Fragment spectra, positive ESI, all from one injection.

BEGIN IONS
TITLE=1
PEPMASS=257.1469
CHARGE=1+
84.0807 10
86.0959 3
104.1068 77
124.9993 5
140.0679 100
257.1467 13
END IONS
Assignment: Composition C10H22N2NaO4+; not identified further. Class: Carboxylic acids and derivatives. Estimated probability 0.93. Eluted at 0.3 min.
Peaks: m/z 84.0807 C5H10N+; m/z 104.1068 C5H14NO+; m/z 140.0679 C5H11NNaO2+; m/z 257.1467 precursor

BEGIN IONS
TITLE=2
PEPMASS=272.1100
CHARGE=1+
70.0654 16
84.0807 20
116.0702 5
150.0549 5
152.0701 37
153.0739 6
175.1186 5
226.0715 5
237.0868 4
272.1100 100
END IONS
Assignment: Composition C10H19NNaO6+; not identified further. This ion alone may not settle the call. Estimated probability 0.90. Eluted at 0.4 min.
Peaks: m/z 70.0654 C4H8N+; m/z 84.0807 C5H10N+; m/z 116.0702 C5H10NO2+; m/z 150.0549 C8H8NO2+; m/z 152.0701 C8H10NO2+; m/z 272.1100 precursor

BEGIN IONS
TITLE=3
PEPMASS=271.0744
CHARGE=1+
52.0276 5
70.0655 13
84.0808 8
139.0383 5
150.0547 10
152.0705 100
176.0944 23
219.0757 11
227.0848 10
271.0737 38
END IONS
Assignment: Tentative composition C11H15N2O4S+. Estimated probability 0.75. Eluted at 0.5 min.
Peaks: m/z 70.0655 C4H8N+; m/z 84.0808 C5H10N+; m/z 139.0383 C7H7O3+; m/z 150.0547 C8H8NO2+; m/z 152.0705 C8H10NO2+; m/z 176.0944 C10H12N2O+•; m/z 219.0757 C11H11N2O3+; m/z 227.0848 C10H15N2O2S+; m/z 271.0737 precursor
Chance of each structure for C11H14N2O4S [M+H]+: Cc1ncc(CO)c(C2NC(C(=O)O)CS2)c1O, p=38%; other, p=62%

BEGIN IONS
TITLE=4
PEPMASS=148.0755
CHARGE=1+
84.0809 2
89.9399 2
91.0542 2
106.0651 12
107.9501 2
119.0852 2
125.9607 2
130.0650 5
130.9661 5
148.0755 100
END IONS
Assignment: Composition C9H10NO+; not identified further. Estimated probability 1.00. Eluted at 3.0 min.
Peaks: m/z 91.0542 C7H7+; m/z 106.0651 C7H8N+; m/z 130.0650 C9H8N+; m/z 148.0755 precursor
Chance of each structure for C9H9NO [M+H]+: O=C1CCc2ccccc2N1, p=38%; 2,3-dihydro-1H-quinolin-4-one, O=C1CCNc2ccccc21, p=5%; other, p=57%

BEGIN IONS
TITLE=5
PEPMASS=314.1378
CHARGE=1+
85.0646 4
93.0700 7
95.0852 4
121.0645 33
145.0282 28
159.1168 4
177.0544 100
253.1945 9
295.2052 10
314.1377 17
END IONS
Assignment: Composition C18H20NO4+; not identified further. Class: Phenols. Estimated probability 1.00. Eluted at 3.7 min.
Peaks: m/z 85.0646 C5H9O+; m/z 93.0700 C7H9+; m/z 121.0645 C8H9O+; m/z 145.0282 C9H5O2+; m/z 159.1168 C12H15+; m/z 177.0544 C10H9O3+; m/z 314.1377 precursor

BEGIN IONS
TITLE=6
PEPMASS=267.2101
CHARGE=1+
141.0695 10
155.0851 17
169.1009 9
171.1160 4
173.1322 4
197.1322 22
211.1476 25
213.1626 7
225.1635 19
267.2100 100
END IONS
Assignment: Composition C20H27+; not identified further. Estimated probability 1.00. Eluted at 4.1 min.
Peaks: m/z 141.0695 C11H9+; m/z 155.0851 C12H11+; m/z 169.1009 C13H13+; m/z 171.1160 C13H15+; m/z 173.1322 C13H17+; m/z 197.1322 C15H17+; m/z 211.1476 C16H19+; m/z 213.1626 C16H21+; m/z 225.1635 C17H21+; m/z 267.2100 precursor
Chance of each structure for C20H28O [M+H-H2O]+: Dehydroabietal, CC(C)c1ccc2c(c1)CCC1C(C)(C=O)CCCC21C, p=16%; CC(C)c1ccc2c(c1)C=CC1C2(C)CCC(O)C1(C)C, p=4%; other, p=80%

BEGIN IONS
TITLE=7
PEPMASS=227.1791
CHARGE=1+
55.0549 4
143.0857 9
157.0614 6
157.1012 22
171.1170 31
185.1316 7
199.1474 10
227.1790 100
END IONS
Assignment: Composition C17H23+; not identified further. Estimated probability 0.99. Eluted at 4.1 min.
Peaks: m/z 55.0549 C4H7+; m/z 143.0857 C11H11+; m/z 157.1012 C12H13+; m/z 171.1170 C13H15+; m/z 185.1316 C14H17+; m/z 199.1474 C15H19+; m/z 227.1790 precursor

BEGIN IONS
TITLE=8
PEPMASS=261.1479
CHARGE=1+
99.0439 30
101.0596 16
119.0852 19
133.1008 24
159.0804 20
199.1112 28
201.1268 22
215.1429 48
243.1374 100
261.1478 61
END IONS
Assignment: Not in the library, but it fragments like Terrecyclic Acid (C=C1C(=O)CC2C3CCC(C(=O)O)C12CC3(C)C) offset by +12.0000 = +C. 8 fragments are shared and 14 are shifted. Likely C16H20O3, observed as [M+H]+. The scaffold is a hypothesis. Eluted at 4.3 min.
Peaks: m/z 119.0852 C9H11+; m/z 133.1008 C10H13+; m/z 159.0804 C11H11O+; m/z 201.1268 C14H17O+; m/z 215.1429 C15H19O+; m/z 243.1374 C16H19O2+; m/z 261.1478 precursor

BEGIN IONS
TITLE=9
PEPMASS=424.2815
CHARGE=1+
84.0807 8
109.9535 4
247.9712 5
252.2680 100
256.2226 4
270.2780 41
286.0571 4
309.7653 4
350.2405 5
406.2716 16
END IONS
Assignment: C20H43NO6P+; most likely C20H42NO6P as [M+H]+. No structure assigned. Class: Glycerophospholipids. Estimated probability 0.88. Eluted at 6.1 min.
Peaks: m/z 84.0807 C5H10N+; m/z 252.2680 C17H34N+; m/z 270.2780 C17H36NO+; m/z 406.2716 C20H41NO5P+

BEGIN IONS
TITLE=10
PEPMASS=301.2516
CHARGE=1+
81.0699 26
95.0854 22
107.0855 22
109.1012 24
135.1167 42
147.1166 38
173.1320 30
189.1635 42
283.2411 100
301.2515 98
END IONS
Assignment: Level 3: related to the [M+H-H2O]+ ion of Androsterone, CC12CCC3C(CCC4CC(O)CCC43C)C1CCC2=O, with +C2H4 (+28.0313 Da). (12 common, 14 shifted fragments) That gives C21H33O+. The formula is firmer than the structure. Eluted at 6.2 min.
Peaks: m/z 81.0699 C6H9+; m/z 95.0854 C7H11+; m/z 107.0855 C8H11+; m/z 109.1012 C8H13+; m/z 135.1167 C10H15+; m/z 147.1166 C11H15+; m/z 173.1320 C13H17+; m/z 189.1635 C14H21+; m/z 283.2411 C21H31+; m/z 301.2515 precursor

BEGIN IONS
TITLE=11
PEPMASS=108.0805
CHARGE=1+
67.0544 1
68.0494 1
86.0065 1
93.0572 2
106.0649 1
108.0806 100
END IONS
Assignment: Composition C7H10N+; not identified further. Estimated probability 1.00. Eluted at 9.6 min.
Peaks: m/z 67.0544 C5H7+; m/z 68.0494 C4H6N+; m/z 93.0572 C6H7N+•; m/z 108.0806 precursor

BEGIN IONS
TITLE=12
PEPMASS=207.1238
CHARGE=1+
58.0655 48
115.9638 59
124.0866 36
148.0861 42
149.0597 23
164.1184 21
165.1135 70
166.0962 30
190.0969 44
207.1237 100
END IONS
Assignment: Composition C10H15N4O+; not identified further. Estimated probability 1.00. Eluted at 11.8 min.
Peaks: m/z 58.0655 C3H8N+; m/z 124.0866 C6H10N3+; m/z 148.0861 C8H10N3+; m/z 164.1184 C9H14N3+; m/z 165.1135 C8H13N4+; m/z 190.0969 C10H12N3O+; m/z 207.1237 precursor

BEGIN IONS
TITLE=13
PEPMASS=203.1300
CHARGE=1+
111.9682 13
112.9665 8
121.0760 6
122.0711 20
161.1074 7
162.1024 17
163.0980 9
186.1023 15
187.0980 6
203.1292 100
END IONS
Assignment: Composition C11H15N4+; not identified further. Estimated probability 0.90. Eluted at 11.8 min.
Peaks: m/z 121.0760 C7H9N2+; m/z 122.0711 C6H8N3+; m/z 161.1074 C10H13N2+; m/z 162.1024 C9H12N3+; m/z 163.0980 C8H11N4+; m/z 186.1023 C11H12N3+; m/z 187.0980 C10H11N4+; m/z 203.1292 precursor

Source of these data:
Sample origin: Rattus norvegicus
MS platform: Q Exactive
Preparation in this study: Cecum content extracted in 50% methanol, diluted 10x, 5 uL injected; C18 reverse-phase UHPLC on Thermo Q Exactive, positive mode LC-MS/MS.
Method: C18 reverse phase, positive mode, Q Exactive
Material: cecum
Extract: 50% MeOH
Setting: site MI
Title: CMI - SEED - Cecum Metabolomics
